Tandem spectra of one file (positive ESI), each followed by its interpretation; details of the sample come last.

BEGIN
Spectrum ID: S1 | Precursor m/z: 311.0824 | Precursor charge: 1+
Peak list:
311.083		298 precursor
247.121		39
245.106		198 C12H13N4O2+ loss of H2O2S
230.081		113
218.025		209 C6H8N3O4S+ loss of C6H7N
212.928		36
173.060		170
157.080		61
157.048		61
156.078		999 C6H10N3O2+
156.012		350 C6H6NO2S+
155.069		81
154.063		127
141.055		85 C7H9O3+
131.051		39
127.051		97 C5H7N2O2+
110.066		41
109.048		45
108.045		399 C6H6NO+
103.056		45 C5H11S+
96.059		36
92.050		85 C6H6N+
END
Ion formula C12H15N4O4S+; adduct and structure open. Likely class: Benzene and substituted derivatives. Eluted at 246 s.

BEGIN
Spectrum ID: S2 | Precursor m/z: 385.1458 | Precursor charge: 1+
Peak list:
385.145		146 precursor
321.173		37
319.166		85 C18H19N6+ loss of H2O2S
262.064		94
238.117		35
215.100		87
214.099		763 C12H12N3O+
204.044		184
201.122		81
200.118		272 C12H14N3+
199.107		192
198.103		999
187.038		32
186.033		95
185.063		32
124.087		67 C6H10N3+
95.058		38
END
Ion C18H21N6O2S+, likely [M+H]+ of C18H20N6O2S; structure open. Likely class: Benzene and substituted derivatives. Eluted at 273 s.
Structure candidates for C18H20N6O2S [M+H]+, most likely first: Cc1cc(C)nc(Nc2ccc(S(=O)(=O)Nc3nc(C)cc(C)n3)cc2)n1 (in silico): 0.23; other: 0.77

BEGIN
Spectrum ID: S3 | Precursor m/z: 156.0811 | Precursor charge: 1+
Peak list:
156.080		999 precursor
154.064		72
152.067		80
146.063		76
145.068		98
130.070		76
129.069		70 C10H9+ loss of HCN
128.062		214
127.050		89
121.090		178
104.051		84 C7H6N+ loss of C4H4
80.050		165 C5H6N+ loss of C6H4
78.034		123 C5H4N+ loss of C6H6
71.999		62
END
Ion C11H10N+, likely [M+H]+ of C11H9N; structure open. Eluted at 618 s.
Structure candidates for C11H9N [M+H]+, most likely first: 4-phenylpyridine, c1ccc(-c2ccncc2)cc1: 0.38; 2-Phenylpyridine, c1ccc(-c2ccccn2)cc1: 0.14; other: 0.48

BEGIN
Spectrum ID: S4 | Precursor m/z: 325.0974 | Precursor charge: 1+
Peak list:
260.038		90
251.030		88
234.987		87
232.039		115 C7H10N3O4S+ loss of C6H7N
231.092		174
218.077		102 C11H12N3S+
216.065		136 C12H10NO3+
199.984		101
170.961		107
170.091		360
156.040		107 C5H6N3O3+
156.013		573 C6H6NO2S+
149.022		129
142.062		916 C5H8N3O2+
141.054		90
127.048		111
120.014		97
111.042		88
108.044		999 C6H6NO+
103.003		128 C3H3O4+
101.981		91
97.098		93
END
Ion C13H17N4O4S+, likely [M+H]+ of C13H16N4O4S; structure open. Likely class: Benzene and substituted derivatives. Eluted at 273 s.

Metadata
Instrument: maXis
Study design: Untargeted LC-MS metabolomics of human breast milk samples to detect maternal drugs and dietary compounds in milk. The runs are milk samples from mothers plus blanks; there is no experimental group design.
Run details: run type: blank; method: RPLC positive mode, maXis impact HD
Title: human breast milk metabolomics (positive mode)
Tags: breast milk, prenatal, drugs
Accession: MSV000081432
